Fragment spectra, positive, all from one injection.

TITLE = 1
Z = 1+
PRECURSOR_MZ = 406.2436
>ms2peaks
[81.0686]=57
[93.0718]=78
[107.0853]=134 [C8H11+]
[121.0986]=53
[149.1321]=999 [C11H17+]
[150.1367]=79
[189.1608]=72
[209.1537]=55 [C13H21O2+]
[267.1948]=54 [C16H27O3+]
[269.1726]=99 [C15H25O4+]
[327.2140]=43 [C18H31O5+]
[329.1945]=430 [C17H29O6+]
[330.1969]=59
Interpretation: Ion C19H36NO8+, likely [M+NH4]+ of C19H32O8; structure open. Likely class: Carboxylic acids and derivatives. Retention time: 313 s.

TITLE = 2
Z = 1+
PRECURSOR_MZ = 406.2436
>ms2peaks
[93.0705]=76 [C7H9+]
[107.0858]=205 [C8H11+]
[149.1321]=999 [C11H17+]
[150.1352]=96
[167.1425]=44 [C11H19O+]
[209.1542]=53
[269.1731]=147 [C15H25O4+]
[329.1947]=487 [C17H29O6+]
[330.1972]=105
Interpretation: Ion C19H36NO8+, likely [M+NH4]+ of C19H32O8; structure open. Likely class: Carboxylic acids and derivatives. Retention time: 314 s.

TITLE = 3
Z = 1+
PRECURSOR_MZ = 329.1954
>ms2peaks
[79.0540]=59 [C6H7+]
[81.0704]=43 [C6H9+]
[93.0699]=118 [C7H9+]
[107.0851]=197 [C8H11+]
[121.1006]=108 [C9H13+]
[149.1320]=999 [C11H17+]
[150.1352]=125
Interpretation: Ion C17H29O6+, likely [M+H]+ of C17H28O6; structure open. Likely class: Carboxylic acids and derivatives. Retention time: 314 s.

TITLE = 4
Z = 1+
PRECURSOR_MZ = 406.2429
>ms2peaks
[79.0547]=41 [C6H7+]
[93.0692]=79 [C7H9+]
[107.0855]=121 [C8H11+]
[121.1004]=44 [C9H13+]
[149.1317]=999 [C11H17+]
[150.1351]=102
[269.1726]=90 [C15H25O4+]
[329.1940]=391 [C17H29O6+]
[330.1985]=51
Interpretation: Ion C19H36NO8+, likely [M+NH4]+ of C19H32O8; structure open. Likely class: Carboxylic acids and derivatives. Retention time: 315 s.

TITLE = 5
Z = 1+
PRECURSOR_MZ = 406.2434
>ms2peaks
[93.0695]=59 [C7H9+]
[107.0852]=107 [C8H11+]
[121.1005]=64 [C9H13+]
[149.1320]=999 [C11H17+]
[150.1366]=147
[209.1553]=48
[269.1732]=137 [C15H25O4+]
[329.1947]=520 [C17H29O6+]
[330.1987]=101
Interpretation: Ion C19H36NO8+, likely [M+NH4]+ of C19H32O8; structure open. Likely class: Carboxylic acids and derivatives. Retention time: 315 s.

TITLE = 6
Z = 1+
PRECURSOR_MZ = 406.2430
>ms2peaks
[81.0745]=44
[93.0711]=122
[95.0833]=42
[107.0870]=80
[108.0911]=41
[121.1000]=98 [C9H13+]
[149.1322]=999 [C11H17+]
[150.1339]=113
[269.1735]=102 [C15H25O4+]
[329.1958]=481 [C17H29O6+]
[330.2003]=112
Interpretation: Ion C19H36NO8+, likely [M+NH4]+ of C19H32O8; structure open. Likely class: Carboxylic acids and derivatives. Retention time: 317 s.

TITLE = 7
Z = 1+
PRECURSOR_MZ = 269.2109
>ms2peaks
[81.0694]=88 [C6H9+]
[84.0807]=66
[85.0654]=80 [C5H9O+]
[93.0699]=69 [C7H9+]
[105.0709]=88
[109.0640]=190 [C7H9O+]
[109.0991]=149
[119.0802]=135
[121.0600]=105
[121.1011]=182 [C9H13+]
[123.1147]=61
[124.0793]=86
[128.0633]=72
[129.0690]=72 [C10H9+]
[129.0882]=63
[135.0788]=340
[141.1276]=593 [C9H17O+]
[147.1027]=61
[149.1310]=105
[151.1425]=63
[159.1222]=69
[163.1176]=94
[170.1701]=97
[191.1847]=166
[192.1812]=61
[195.1309]=63
[209.1443]=66
[215.1698]=75
[216.1836]=77
[223.2010]=72
[233.1891]=226 [C16H25O+]
[234.1958]=119
[250.8737]=69
[251.2008]=999 [C16H27O2+]
[252.2014]=121
[253.1445]=94
Interpretation: The ion is C16H29O3+. Retention time: 317 s.
Candidates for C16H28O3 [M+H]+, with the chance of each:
4-hydroxy-2-undecyl-2,3-dihydropyran-6-one, CCCCCCCCCCCC1CC(O)=CC(=O)O1 0.07
2-heptyl-6-hydroxy-2,3,6,7,8,9-hexahydrooxecin-10-one, CCCCCCCC1CC=CC(O)CCCC(=O)O1 0.04
not listed 0.89

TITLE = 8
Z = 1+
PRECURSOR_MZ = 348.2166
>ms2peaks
[79.0507]=18
[95.0858]=16 [C7H11+]
[107.0477]=21
[107.0914]=14
[111.1190]=18
[119.0508]=18
[120.0438]=74 [C7H6NO+]
[121.0335]=29
[132.0497]=17
[134.0574]=40
[135.0436]=96 [C8H7O2+]
[135.0685]=85 [C8H9NO+•]
[136.0706]=18
[137.0920]=15
[141.1247]=19
[149.0578]=17
[149.1325]=39 [C11H17+]
[152.0700]=160 [C8H10NO2+]
[161.1286]=26
[170.0647]=16
[173.1013]=17
[182.1552]=17
[192.1793]=15
[196.1681]=171 [C12H22NO+]
[197.1537]=84 [C12H21O2+]
[204.1052]=16
[212.1671]=24
[214.1093]=20
[214.1811]=52
[215.1826]=25
[270.1803]=26
[302.2107]=15 [C19H28NO2+]
[306.2423]=16
[330.2027]=85
[331.1919]=45
[348.2162]=999 [C20H30NO4+ (precursor)]
Interpretation: The ion is C20H30NO4+. Retention time: 320 s.

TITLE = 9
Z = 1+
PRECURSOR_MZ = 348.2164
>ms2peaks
[93.0697]=7 [C7H9+]
[107.0504]=31
[120.0435]=25 [C7H6NO+]
[128.0706]=12 [C6H10NO2+]
[134.0597]=27 [C8H8NO+]
[135.0442]=59 [C8H7O2+]
[135.0675]=70 [C8H9NO+•]
[135.1191]=9
[139.0375]=7
[142.0224]=10
[145.0630]=12
[149.1335]=16
[152.0703]=162 [C8H10NO2+]
[153.0745]=10
[161.1329]=7 [C12H17+]
[162.1316]=7
[179.1420]=14 [C12H19O+]
[187.0757]=9 [C12H11O2+]
[190.0883]=9
[196.1687]=125 [C12H22NO+]
[197.1575]=19
[199.0647]=8
[199.1585]=7
[205.1925]=7
[206.2010]=9
[212.1595]=7
[212.2416]=9
[214.1788]=68 [C12H24NO2+]
[260.0960]=7
[284.1970]=28
[285.1857]=15
[302.2041]=9
[330.2035]=69
[331.1844]=16
[331.2166]=12
[348.2170]=999 [C20H30NO4+ (precursor)]
Interpretation: The ion is C20H30NO4+. Retention time: 320 s.

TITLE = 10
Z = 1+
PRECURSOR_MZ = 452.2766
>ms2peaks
[282.2793]=209 [C18H36NO+]
[311.2577]=999 [C19H35O3+]
[312.2601]=229
[423.1683]=42
Interpretation: Level 3: LPE 16:1 | C21H42NO7P | [M+H]+. Retention time: 321 s.

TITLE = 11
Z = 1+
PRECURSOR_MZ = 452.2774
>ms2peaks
[135.1155]=62 [C10H15+]
[149.1320]=46 [C11H17+]
[282.2785]=148 [C18H36NO+]
[283.2842]=49
[311.2569]=999 [C19H35O3+]
[312.2610]=196
[313.2648]=45
Interpretation: [M+H]+ of LPE 16:1, C21H42NO7P (rule-based lipid annotation). Retention time: 321 s.

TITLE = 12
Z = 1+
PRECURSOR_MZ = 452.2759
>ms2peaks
[282.2784]=162 [C18H36NO+]
[311.2576]=999 [C19H35O3+]
[312.2606]=198
Interpretation: Fragments are those of a lysophosphatidylethanolamine. Mass fits LPE 16:1, C21H42NO7P, as [M+H]+. Retention time: 322 s.

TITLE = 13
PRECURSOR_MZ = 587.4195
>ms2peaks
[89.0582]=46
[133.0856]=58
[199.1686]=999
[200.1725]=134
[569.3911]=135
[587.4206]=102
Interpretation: No annotation. Retention time: 337 s.

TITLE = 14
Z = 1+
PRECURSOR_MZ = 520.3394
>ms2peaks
[104.1069]=225 [C5H14NO+]
[124.9995]=37 [C2H6O4P+]
[157.1224]=31 [C9H17O2+]
[175.1504]=35
[184.0723]=676 [C5H15NO4P+]
[201.1612]=45
[337.2694]=35
[339.2887]=70 [C21H39O3+]
[454.1790]=28
[502.3267]=76 [C26H49NO6P+]
[517.2978]=85
[518.2968]=74
[520.3394]=999 [C26H51NO7P+ (precursor)]
Interpretation: Fragments are those of a lysophosphatidylcholine. Mass fits LPC 18:2, C26H50NO7P, as [M+H]+. Retention time: 340 s.

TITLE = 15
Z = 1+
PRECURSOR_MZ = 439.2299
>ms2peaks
[83.0077]=8
[83.0864]=11
[95.0818]=13
[107.0868]=16
[119.0854]=23 [C9H11+]
[121.1014]=63 [C9H13+]
[135.1141]=29
[136.1236]=9
[137.1192]=8
[139.1130]=10
[149.1292]=8
[161.1392]=8
[164.0998]=8
[177.1095]=11
[177.1635]=43 [C13H21+]
[259.1643]=27
[265.2252]=8
[297.2013]=9 [C15H30NaO4+]
[299.2531]=8
[317.2094]=14
[319.1858]=92 [C17H28NaO4+]
[320.1919]=26
[364.3273]=8
[377.2299]=22 [C20H34NaO5+]
[378.2347]=20
[379.2098]=188
[380.2112]=34
[416.8059]=12
[437.2543]=78
[439.2295]=999 [C21H36NaO8+ (precursor)]
Interpretation: Ion C21H36NaO8+, likely [M+Na]+ of C21H36O8; structure open. Likely class: Carboxylic acids and derivatives. Retention time: 342 s.

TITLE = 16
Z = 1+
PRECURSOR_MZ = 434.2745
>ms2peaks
[79.0537]=55 [C6H7+]
[81.0695]=214 [C6H9+]
[93.0690]=98 [C7H9+]
[95.0854]=314 [C7H11+]
[107.0863]=200
[109.0997]=81
[121.1008]=285 [C9H13+]
[135.1174]=220 [C10H15+]
[136.1162]=55
[139.1114]=42 [C9H15O+]
[147.1195]=64
[177.1631]=999 [C13H21+]
[178.1663]=181
[195.1772]=49
[219.2053]=47
[237.1852]=449 [C15H25O2+]
[238.1877]=97
[295.2277]=85
[297.2044]=862 [C17H29O4+]
[298.2098]=144
[299.2154]=40
[317.2067]=60
[355.2491]=120
[357.2260]=879 [C19H33O6+]
[358.2310]=128
Interpretation: Ion C21H40NO8+, likely [M+NH4]+ of C21H36O8; structure open. Retention time: 342 s.
Candidates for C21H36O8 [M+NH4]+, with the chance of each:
[7-acetyloxy-4,4-bis(3-acetyloxypropyl)heptyl] acetate, CC(=O)OCCCC(CCCOC(C)=O)(CCCOC(C)=O)CCCOC(C)=O 0.08
[(2S,3S,4R)-2,3,4-triacetyloxytridecyl] acetate, CCCCCCCCCC(OC(C)=O)C(OC(C)=O)C(COC(C)=O)OC(C)=O 0.05
not listed 0.87

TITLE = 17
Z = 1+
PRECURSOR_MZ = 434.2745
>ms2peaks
[79.0537]=41 [C6H7+]
[81.0718]=117
[93.0709]=73
[95.0848]=223 [C7H11+]
[96.0893]=42
[99.0810]=44 [C6H11O+]
[107.0858]=175 [C8H11+]
[109.1000]=111 [C8H13+]
[121.1005]=252 [C9H13+]
[133.0642]=43 [C9H9O+]
[135.1158]=143 [C10H15+]
[177.1634]=999 [C13H21+]
[178.1672]=133
[195.1734]=44 [C13H23O+]
[217.1982]=45
[237.1847]=306 [C15H25O2+]
[238.1870]=60
[297.2048]=737 [C17H29O4+]
[298.2121]=133
[355.2489]=40
[357.2261]=639 [C19H33O6+]
[358.2316]=153
[434.2765]=49 [C21H40NO8+ (precursor)]
Interpretation: Ion C21H40NO8+, likely [M+NH4]+ of C21H36O8; structure open. Likely class: Carboxylic acids and derivatives. Retention time: 343 s.
Candidates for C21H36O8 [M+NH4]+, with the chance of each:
[7-acetyloxy-4,4-bis(3-acetyloxypropyl)heptyl] acetate, CC(=O)OCCCC(CCCOC(C)=O)(CCCOC(C)=O)CCCOC(C)=O 0.08
[(2S,3S,4R)-2,3,4-triacetyloxytridecyl] acetate, CCCCCCCCCC(OC(C)=O)C(OC(C)=O)C(COC(C)=O)OC(C)=O 0.05
not listed 0.87

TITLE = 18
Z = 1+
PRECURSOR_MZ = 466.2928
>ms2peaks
[216.0612]=51
[294.2786]=123 [C19H36NO+]
[325.2730]=999 [C20H37O3+]
[326.2777]=240
[405.2399]=83 [C20H38O6P+]
[448.2819]=168 [C22H43NO6P+]
[449.2837]=42
[466.2920]=525 [C22H45NO7P+ (precursor)]
Interpretation: Fragments are those of a lysophosphatidylethanolamine. Mass fits LPE 17:1, C22H44NO7P, as [M+H]+. Double-bond position and branching are not determined. Retention time: 343 s.

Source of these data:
Organism or sample type: Homo sapiens
Mass spectrometer: maXis
Study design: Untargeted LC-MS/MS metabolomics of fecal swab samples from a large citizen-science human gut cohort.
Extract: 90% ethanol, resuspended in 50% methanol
Material: feces
Clinical group: unhealthy (not otherwise specified)
Dataset: AmericanGut3K dataset
Tags: Fecal
